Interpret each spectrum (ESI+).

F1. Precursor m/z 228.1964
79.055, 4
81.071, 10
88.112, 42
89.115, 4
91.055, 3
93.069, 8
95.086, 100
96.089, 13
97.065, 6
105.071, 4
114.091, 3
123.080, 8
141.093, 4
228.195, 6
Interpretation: Ion C13H26NO2+, likely [M+H]+ of C13H25NO2; structure open. (p = 0.96). Retention time: 322 s.
Annotated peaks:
228.195: precursor
123.080: C8H11O+
105.071: C8H9+
97.065: C6H9O+
95.086: C7H11+
93.069: C7H9+
88.112: C5H14N+
81.071: C6H9+

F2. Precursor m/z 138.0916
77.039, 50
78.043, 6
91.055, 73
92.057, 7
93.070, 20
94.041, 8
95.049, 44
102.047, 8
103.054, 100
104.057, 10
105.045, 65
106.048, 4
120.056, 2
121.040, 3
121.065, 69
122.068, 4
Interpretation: [M+H]+ of C8H11NO. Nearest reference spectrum Tyramine, NCCc1ccc(O)cc1; the fit is partial, so an isomer is as likely. Alternative with the same formula: m-Tyramine (NCCc1cccc(O)c1). Class: Benzenoids / Benzene and substituted derivatives. Retention time: 41 s.
Annotated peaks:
121.065: C8H9O+ loss of NH3
103.054: C8H7+ loss of H2O + NH3
95.049: C6H7O+ loss of C2H5N
93.070: C7H9+ loss of CH3NO
91.055: C7H7+ loss of CH5NO
77.039: C6H5+ loss of C2H7NO

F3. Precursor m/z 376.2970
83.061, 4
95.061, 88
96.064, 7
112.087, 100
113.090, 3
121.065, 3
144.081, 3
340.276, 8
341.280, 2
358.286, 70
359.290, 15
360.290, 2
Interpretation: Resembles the [M+H]+ spectrum of FA 16:1 amide of histamine (m/z 348.3009); the precursor differs by +CO. Formula C22H37N3O2, [M+H]+. The link is tentative. Retention time: 320 s.
Annotated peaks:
358.286: C22H36N3O+ loss of H2O
112.087: C5H10N3+
95.061: C5H7N2+
83.061: C4H7N2+

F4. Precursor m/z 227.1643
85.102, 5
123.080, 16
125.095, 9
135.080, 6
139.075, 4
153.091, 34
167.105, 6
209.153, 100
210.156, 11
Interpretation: The ion is C13H23O3+. (p = 1.00). Retention time: 306 s.
Annotated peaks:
209.153: C13H21O2+ loss of H2O
153.091: C9H13O2+ loss of C4H10O
139.075: C8H11O2+ loss of C5H12O
123.080: C8H11O+

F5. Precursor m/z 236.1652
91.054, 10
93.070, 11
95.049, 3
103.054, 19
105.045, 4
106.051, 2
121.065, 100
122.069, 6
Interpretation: The ion is C14H22NO2+. Likely class: Phenols. (p = 1.00). Retention time: 299 s.
Annotated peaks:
121.065: C8H9O+
103.054: C8H7+
93.070: C7H9+
91.054: C7H7+

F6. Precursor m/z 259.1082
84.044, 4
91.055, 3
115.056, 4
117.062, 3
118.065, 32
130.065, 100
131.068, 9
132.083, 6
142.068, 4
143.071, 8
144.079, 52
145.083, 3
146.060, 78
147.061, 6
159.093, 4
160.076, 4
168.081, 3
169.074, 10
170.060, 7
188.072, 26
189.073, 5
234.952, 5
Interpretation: Ion C14H15N2O3+, likely [M+H]+ of C14H14N2O3; structure open. (p = 0.96). Retention time: 236 s.
Annotated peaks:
170.060: C11H8NO+ loss of C3H7NO2
169.074: C8H11NO3+•
160.076: C10H10NO+ loss of C4H5NO2
146.060: C9H8NO+
143.071: C7H11O3+
130.065: C9H8N+
118.065: C8H8N+

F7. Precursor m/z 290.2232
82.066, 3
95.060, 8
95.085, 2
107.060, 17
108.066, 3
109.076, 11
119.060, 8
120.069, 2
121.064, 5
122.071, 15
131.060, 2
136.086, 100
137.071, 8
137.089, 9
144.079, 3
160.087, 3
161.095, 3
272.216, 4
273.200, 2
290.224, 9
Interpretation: Best ion formula, uncertain: C17H28N3O+. (p = 0.87). Retention time: 259 s.
Annotated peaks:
290.224: precursor
137.071: C7H9N2O+
136.086: C7H10N3+
122.071: C6H8N3+
121.064: C8H9O+
119.060: C7H7N2+
109.076: C6H9N2+
107.060: C6H7N2+
95.060: C5H7N2+

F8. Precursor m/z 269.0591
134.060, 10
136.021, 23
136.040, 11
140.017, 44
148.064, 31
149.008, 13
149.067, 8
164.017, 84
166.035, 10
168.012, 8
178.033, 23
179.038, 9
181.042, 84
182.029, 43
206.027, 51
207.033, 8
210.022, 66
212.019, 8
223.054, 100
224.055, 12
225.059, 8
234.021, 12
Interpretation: Ion C11H13N2O4S+, likely [M+H]+ of C11H12N2O4S; structure open. Likely class: Benzothiazines. (p = 0.99). Retention time: 84 s.
Annotated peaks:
223.054: C10H11N2O2S+ loss of CH2O2
210.022: C9H8NO3S+ loss of C2H5NO
206.027: C10H8NO2S+ loss of CH5NO2
181.042: C8H9N2OS+ loss of C3H4O3
178.033: C9H8NOS+ loss of C2H5NO3
168.012: C7H6NO2S+
164.017: C8H6NOS+
148.064: C8H8N2O+•
140.017: C6H6NOS+
136.040: C7H6NO2+
136.021: C7H6NS+
134.060: C8H8NO+
Chance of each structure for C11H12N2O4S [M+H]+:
NC(Cc1cc(O)c2c(c1)SCC(=O)N2)C(=O)O: 0.47
NC(Cc1ccc(O)c2c1SCC(=O)N2)C(=O)O: 0.21
something else: 0.32

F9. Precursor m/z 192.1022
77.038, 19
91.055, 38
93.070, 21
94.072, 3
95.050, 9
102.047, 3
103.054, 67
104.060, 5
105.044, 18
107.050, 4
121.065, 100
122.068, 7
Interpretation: The ion is C11H14NO2+. (p = 0.99). Retention time: 198 s.
Annotated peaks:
121.065: C8H9O+ loss of C3H5NO
103.054: C8H7+ loss of C3H7NO2
95.050: C6H7O+ loss of C5H7NO
93.070: C7H9+ loss of C4H5NO2
91.055: C7H7+
77.038: C6H5+

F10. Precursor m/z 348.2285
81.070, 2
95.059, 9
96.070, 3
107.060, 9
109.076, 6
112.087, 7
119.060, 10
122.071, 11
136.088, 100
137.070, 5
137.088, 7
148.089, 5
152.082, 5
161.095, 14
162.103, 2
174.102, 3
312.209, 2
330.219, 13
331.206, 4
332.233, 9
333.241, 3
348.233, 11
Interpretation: Ion C19H30N3O3+, likely [M+H]+ of C19H29N3O3; structure open. (p = 0.79). Retention time: 228 s.
Annotated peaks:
330.219: C19H28N3O2+ loss of H2O
161.095: C9H11N3+•
152.082: C7H10N3O+
136.088: C7H10N3+
122.071: C6H8N3+
119.060: C7H7N2+
112.087: C5H10N3+
109.076: C6H9N2+
107.060: C6H7N2+

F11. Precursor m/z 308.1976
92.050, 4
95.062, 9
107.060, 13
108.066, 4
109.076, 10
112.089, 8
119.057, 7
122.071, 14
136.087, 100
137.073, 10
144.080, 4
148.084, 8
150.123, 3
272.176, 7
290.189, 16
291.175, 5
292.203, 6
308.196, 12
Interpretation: Best ion formula, uncertain: C16H26N3O3+. (p = 0.86). Retention time: 170 s.
Annotated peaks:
308.196: precursor
272.176: C16H22N3O+ loss of 2 H2O
136.087: C7H10N3+
122.071: C6H8N3+
109.076: C6H9N2+
107.060: C6H7N2+
92.050: C6H6N+

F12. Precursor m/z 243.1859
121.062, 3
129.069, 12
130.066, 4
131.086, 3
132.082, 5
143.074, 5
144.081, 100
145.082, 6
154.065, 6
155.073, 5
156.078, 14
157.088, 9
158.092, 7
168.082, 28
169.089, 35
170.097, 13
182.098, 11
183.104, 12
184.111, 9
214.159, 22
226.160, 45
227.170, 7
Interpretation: Ion C16H23N2+, likely [M+H]+ of C16H22N2; structure open. (p = 0.99). Retention time: 279 s.
Annotated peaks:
214.159: C15H20N+ loss of CH3N
183.104: C13H13N+•
170.097: C12H12N+ loss of C4H11N
169.089: C12H11N+•
130.066: C9H8N+
129.069: C10H9+
Chance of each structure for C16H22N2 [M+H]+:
1-pentyl-2,3,4,9-tetrahydro-1H-pyrido[3,4-b]indole, CCCCCC1NCCc2c1[nH]c1ccccc21: 0.14
CCCCC1(C)NCCc2c1[nH]c1ccccc21 (in silico): 0.05
something else: 0.81

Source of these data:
MS platform: maXis
Run type: standard
Method: LC-MS/MS positive mode, maXis Q-ToF
Material: synthetic N-acyl amide mixture from C20:3 fatty acid
Data set: Synthetic mixtures of acyl amides
Accession: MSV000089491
